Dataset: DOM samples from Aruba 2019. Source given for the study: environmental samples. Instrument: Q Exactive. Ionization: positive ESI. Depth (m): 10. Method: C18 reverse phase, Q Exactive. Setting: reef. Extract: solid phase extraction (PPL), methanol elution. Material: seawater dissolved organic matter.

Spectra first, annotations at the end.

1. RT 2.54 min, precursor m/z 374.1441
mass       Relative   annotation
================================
357.118    37         C16H21O9+ (loss of NH3)
339.144    18
339.107    100        C16H19O8+ (loss of H2O + NH3)
339.070    21
321.133    37
321.097    77         C16H17O7+ (loss of 2 H2O + NH3)
311.113    46         C15H19O7+ (loss of CH5NO2)
303.123    27
303.086    37         C16H15O6+ (loss of H9NO3)
293.137    13
293.102    75         C15H17O6+ (loss of CH7NO3)
293.066    11         C14H13O7+ (loss of C2H11NO2)
279.087    12         C14H15O6+ (loss of C2H9NO3)
275.128    23
275.091    52         C15H15O5+ (loss of CH9NO4)
265.107    17         C14H17O5+
257.116    16
257.080    21
249.112    13         C14H17O4+
247.096    29
233.081    21         C13H13O4+
231.101    28         C14H15O3+
229.085    22
219.101    15         C13H15O3+
215.071    13         C13H11O3+
205.086    16         C12H13O3+
203.107    17         C13H15O2+
203.070    11         C12H11O3+
201.091    22         C13H13O2+
191.070    13         C11H11O3+
189.090    17
187.075    15         C12H11O2+
185.096    12         C13H13O+
173.096    15         C12H13O+
163.076    13         C10H11O2+
159.080    13         C11H11O+
2. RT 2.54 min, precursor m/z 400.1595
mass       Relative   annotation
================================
400.160    29         C18H26NO9+ precursor
383.137    50
383.097    20
382.152    15
382.107    18
365.124    100        C18H21O8+ (loss of H2O + NH3)
365.087    45
347.113    72         C18H19O7+ (loss of 2 H2O + NH3)
347.076    23
337.129    28         C17H21O7+ (loss of CH5NO2)
337.092    21         C16H17O8+ (loss of C2H9NO)
329.139    16
329.102    35         C18H17O6+ (loss of H9NO3)
319.119    55         C17H19O6+ (loss of CH7NO3)
319.082    34         C16H15O7+ (loss of C2H11NO2)
305.103    16         C16H17O6+ (loss of C2H9NO3)
301.107    46         C17H17O5+ (loss of CH9NO4)
291.125    15
291.086    15         C15H15O6+
283.097    25         C17H15O4+
275.128    15         C16H19O4+
275.092    15         C15H15O5+
273.112    26         C16H17O4+
273.076    15         C15H13O5+
259.096    21         C15H15O4+
257.118    16         C16H17O3+
255.101    21         C16H15O3+
229.087    15
227.106    17
217.086    15         C13H13O3+
215.106    17
213.090    18
211.112    16         C15H15O+
184.073    15         C9H12O4+•
104.107    20
99.045     15         C5H7O2+
3. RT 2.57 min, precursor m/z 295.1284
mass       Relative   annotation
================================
295.129    100        C14H19N2O5+ precursor
278.103    11         C14H16NO5+ (loss of NH3)
277.154    13
277.119    53         C14H17N2O4+ (loss of H2O)
277.082    7
260.092    4          C14H14NO4+ (loss of H2O + NH3)
259.107    8
251.140    5          C13H19N2O3+ (loss of CO2)
250.144    7
250.105    6
249.125    20         C13H17N2O3+ (loss of CH2O2)
235.107    5          C12H15N2O3+ (loss of C2H4O2)
234.113    6          C13H16NO3+ (loss of CH3NO2)
233.130    6
233.094    9
232.097    9          C13H14NO3+ (loss of CH5NO2)
231.115    21
215.084    6
206.117    5          C12H16NO2+ (loss of C2H3NO3)
204.103    5          C12H14NO2+ (loss of C2H5NO3)
203.107    5          C13H15O2+ (loss of CH4N2O3)
203.071    4          C12H11O3+ (loss of C2H8N2O2)
192.102    12         C11H14NO2+
189.089    6
188.107    5          C12H14NO+
161.096    7          C11H13O+
159.081    4          C11H11O+
157.101    5          C12H13+
147.081    5          C10H11O+
143.086    5          C11H11+
133.101    6          C10H13+
124.076    6          C7H10NO+
119.086    5          C9H11+
109.065    4          C7H9O+
105.071    4          C8H9+
86.097     5          C5H12N+
4. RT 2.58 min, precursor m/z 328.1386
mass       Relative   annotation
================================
328.142    46         C15H22NO7+ precursor
311.117    31
310.129    100        C15H20NO6+ (loss of H2O)
310.092    21
293.104    28
292.118    61         C15H18NO5+ (loss of 2 H2O)
292.083    13
283.175    70
275.090    13
274.108    10         C15H16NO4+ (loss of 3 H2O)
266.136    10
266.104    9
265.127    9
264.123    51         C14H18NO4+ (loss of CH2O2 + H2O)
264.088    15         C13H14NO5+ (loss of C2H8O2)
247.096    20         C14H15O4+ (loss of CH7NO3)
246.112    11
236.128    43         C13H18NO3+ (loss of C2H4O4)
229.086    11         C14H13O3+ (loss of CH9NO4)
220.133    16         C13H18NO2+
219.099    10
218.117    17
203.106    9          C13H15O2+
201.091    11         C13H13O2+
177.115    11         C11H15NO+•
166.086    16         C9H12NO2+
152.071    14         C8H10NO2+
133.086    56         C6H13O3+
125.060    9          C7H9O2+
124.076    14         C7H10NO+
114.092    8          C6H12NO+
110.060    10         C6H8NO+
103.039    37         C4H7O3+
99.044     9          C5H7O2+
89.060     76         C4H9O2+
87.044     9          C4H7O2+
5. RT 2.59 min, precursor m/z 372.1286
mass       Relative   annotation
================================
355.140    45
355.103    66         C16H19O9+ (loss of NH3)
354.154    21
354.114    48
337.129    88
337.092    100        C16H17O8+ (loss of H2O + NH3)
336.109    39         C16H18NO7+ (loss of 2 H2O)
319.118    95
319.081    56         C16H15O7+ (loss of 2 H2O + NH3)
309.134    24
309.097    67         C15H17O7+ (loss of CH5NO2)
308.113    27         C15H18NO6+ (loss of CH2O2 + H2O)
301.107    47
291.123    48
291.087    64         C15H15O6+ (loss of CH7NO3)
290.105    21
277.107    21         C15H17O5+ (loss of CH5NO4)
273.113    61
273.077    34         C15H13O5+ (loss of CH9NO4)
263.091    28         C14H15O5+
255.102    29
247.095    23
245.117    34         C15H17O3+
245.081    34         C14H13O4+
231.101    34         C14H15O3+
229.123    20         C15H17O2+
229.087    26         C14H13O3+
227.107    26         C15H15O2+
217.086    33         C13H13O3+
203.107    31         C13H15O2+
203.070    22         C12H11O3+
201.091    34         C13H13O2+
189.090    23
173.096    25         C12H13O+
159.081    22         C11H11O+
103.039    65         C4H7O3+
6. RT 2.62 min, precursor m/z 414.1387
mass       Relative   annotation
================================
397.154    21
397.108    61
396.125    22
379.141    53
379.103    100        C18H19O9+ (loss of H2O + NH3)
378.120    19         C18H20NO8+ (loss of 2 H2O)
361.129    66
361.091    58
351.108    47         C17H19O8+ (loss of CH5NO2)
350.124    17         C17H20NO7+ (loss of CH2O2 + H2O)
343.118    31
343.081    18         C18H15O7+ (loss of H9NO3)
333.133    34
333.097    63         C17H17O7+ (loss of CH7NO3)
315.123    44
315.086    36         C17H15O6+ (loss of CH9NO4)
305.103    18         C16H17O6+
297.112    24
289.107    16         C16H17O5+
287.127    30
287.095    32
273.112    16         C16H17O4+
271.097    20         C16H15O4+
269.116    22
269.081    18         C16H13O4+
259.096    18         C15H15O4+
243.101    26         C15H15O3+
241.086    16         C15H13O3+
227.107    16         C15H15O2+
215.107    18         C14H15O2+
213.091    18         C14H13O2+
211.111    15         C15H15O+
199.112    17         C14H15O+
197.096    16         C14H13O+
114.092    24
111.044    19         C6H7O2+
7. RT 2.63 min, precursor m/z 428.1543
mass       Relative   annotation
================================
428.154    29         C19H26NO10+ precursor
411.128    52
410.151    29
393.158    17
393.118    100        C19H21O9+ (loss of H2O + NH3)
393.081    15
392.137    14
375.152    35
375.104    59
365.125    41         C18H21O8+ (loss of CH5NO2)
357.134    20
357.094    24
347.113    56         C18H19O7+ (loss of CH7NO3)
333.100    16
329.139    20
329.102    49         C18H17O6+ (loss of CH9NO4)
319.119    18         C17H19O6+
311.091    16         C18H15O5+
301.107    29         C17H17O5+
287.091    20         C16H15O5+
273.113    16         C16H17O4+
269.081    15         C16H13O4+
259.096    14         C15H15O4+
257.118    18         C16H17O3+
257.080    13
255.102    27         C16H15O3+
241.122    14         C16H17O2+
239.107    19         C16H15O2+
227.106    23         C15H15O2+
215.107    13         C14H15O2+
213.092    16         C14H13O2+
211.111    13         C15H15O+
185.097    13         C13H13O+
175.076    13         C11H11O2+
114.091    39
109.065    14         C7H9O+
8. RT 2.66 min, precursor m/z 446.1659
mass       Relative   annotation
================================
429.139    21         C19H25O11+ (loss of NH3)
411.133    86
411.089    33
393.119    100        C19H21O9+ (loss of 2 H2O + NH3)
393.079    35
383.136    27
383.097    22
375.146    27
375.108    71         C19H19O8+ (loss of H9NO3)
365.124    86         C18H21O8+ (loss of CH7NO3)
365.085    39
357.135    25
351.108    26         C17H19O8+ (loss of C2H9NO3)
347.113    88         C18H19O7+ (loss of CH9NO4)
347.076    29         C17H15O8+ (loss of C2H13NO3)
329.138    30
329.102    62         C18H17O6+
319.118    54         C17H19O6+
319.082    22         C16H15O7+
305.103    27         C16H17O6+
301.108    52         C17H17O5+
301.071    21         C16H13O6+
287.092    26         C16H15O5+
285.113    23         C17H17O4+
283.097    25         C17H15O4+
273.111    30
259.097    27
257.118    27         C16H17O3+
255.101    24         C16H15O3+
241.086    26         C15H13O3+
231.102    27         C14H15O3+
229.123    22         C15H17O2+
229.085    31
215.107    27         C14H15O2+
213.092    22         C14H13O2+
189.092    21         C12H13O2+
9. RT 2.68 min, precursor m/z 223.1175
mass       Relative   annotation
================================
206.118    3
206.081    3
205.134    19
205.103    5
205.061    4
195.123    17         C8H19O5+ (loss of CO)
178.086    4
177.139    3
177.111    5
177.090    6
177.054    3
163.112    3
163.076    5
159.081    5
151.097    6          C6H15O4+ (loss of C3H4O2)
149.096    3
149.060    3
149.023    6
138.091    6
135.081    4
133.086    36         C6H13O3+ (loss of C3H6O3)
131.086    4
121.102    4
121.065    11         C8H9O+
119.016    16
117.055    71         C5H9O3+
107.086    4          C8H11+
107.071    6          C4H11O3+
105.001    9
103.076    5          C5H11O2+
103.039    4
95.050     3
93.070     3
91.055     4          C7H7+
89.060     100        C4H9O2+
87.045     16         C4H7O2+
10. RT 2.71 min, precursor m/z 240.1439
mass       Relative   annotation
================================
223.118    24         C9H19O6+ (loss of NH3)
222.146    2
222.111    7
222.076    5
205.107    7          C9H17O5+ (loss of H2O + NH3)
204.102    3
195.123    100        C8H19O5+ (loss of CH3NO)
194.117    2
194.080    4
180.102    3
177.112    9          C8H17O4+ (loss of CH5NO2)
151.097    8          C6H15O4+ (loss of C3H7NO2)
133.086    53         C6H13O3+
117.055    27         C5H9O3+
107.071    7          C4H11O3+
103.076    5          C5H11O2+
103.039    2
89.060     94         C4H9O2+
87.045     3
11. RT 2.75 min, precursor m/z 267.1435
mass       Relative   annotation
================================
250.106    5
249.124    16
231.115    5
222.113    3
221.131    3
207.077    5
204.102    2
195.123    5          C8H19O5+ (loss of C3H4O2)
161.081    5          C7H13O4+
151.096    2
133.086    6          C6H13O3+
117.055    100        C5H9O3+
99.044     57         C5H7O2+
89.060     14         C4H9O2+
12. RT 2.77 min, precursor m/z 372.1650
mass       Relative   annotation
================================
355.140    39         C17H23O8+ (loss of NH3)
355.100    51
354.116    42
337.129    100        C17H21O7+ (loss of H2O + NH3)
337.092    95
336.110    30
319.118    93         C17H19O6+ (loss of 2 H2O + NH3)
319.081    61
309.134    30         C16H21O6+ (loss of CH5NO2)
309.097    48         C15H17O7+ (loss of C2H9NO)
308.113    27         C15H18NO6+ (loss of C2H8O2)
301.108    39         C17H17O5+ (loss of H9NO3)
291.123    62         C16H19O5+ (loss of CH7NO3)
291.087    63         C15H15O6+ (loss of C2H11NO2)
290.102    19         C15H16NO5+ (loss of C2H10O3)
273.113    58         C16H17O4+ (loss of CH9NO4)
273.077    37         C15H13O5+ (loss of C2H13NO3)
263.090    22
255.101    25
247.097    28         C14H15O4+
245.117    37         C15H17O3+
245.080    37
231.102    24         C14H15O3+
229.122    24
229.086    27         C14H13O3+
227.107    31         C15H15O2+
219.101    23         C13H15O3+
217.086    27
203.107    25         C13H15O2+
201.091    27         C13H13O2+
185.096    21         C13H13O+
175.075    24         C11H11O2+
173.095    20         C12H13O+
157.101    23         C12H13+
146.060    29
103.039    50         C4H7O3+

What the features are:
1 (374.1441): C16H24NO9+; most likely C16H20O9 as [M+NH4]+. No structure assigned.
2 (400.1595): Ion formula C18H26NO9+; adduct and structure open. Estimated probability 1.00.
3 (295.1284): Ion formula C14H19N2O5+; adduct and structure open.
4 (328.1386): Ion formula C15H22NO7+; adduct and structure open.
5 (372.1286): Ion formula C16H22NO9+; adduct and structure open.
6 (414.1387): Ion formula C18H24NO10+; adduct and structure open. Estimated probability 0.96.
7 (428.1543): Ion formula C19H26NO10+; adduct and structure open. Estimated probability 0.99.
8 (446.1659): C19H28NO11+; most likely C19H24O11 as [M+NH4]+. No structure assigned.
9 (223.1175): C9H19O6+; most likely C9H18O6 as [M+H]+. No structure assigned. Estimated probability 0.99.
Chance of each structure for C9H18O6 [M+H]+: 23% 2-[2-[2-(2-hydroxyethoxy)ethoxy]ethoxy]ethyl formate, O=COCCOCCOCCOCCO | 4% 2-[2-(2-hydroxyethoxy)ethoxy]ethyl 2-hydroxypropanoate, CC(O)C(=O)OCCOCCOCCO | 73% not listed
10 (240.1439): Ion formula C9H22NO6+; adduct and structure open.
11 (267.1435): C11H23O7+; most likely C11H22O7 as [M+H]+. No structure assigned. Estimated probability 0.99.
12 (372.1650): Ion formula C17H26NO8+; adduct and structure open. Estimated probability 1.00.
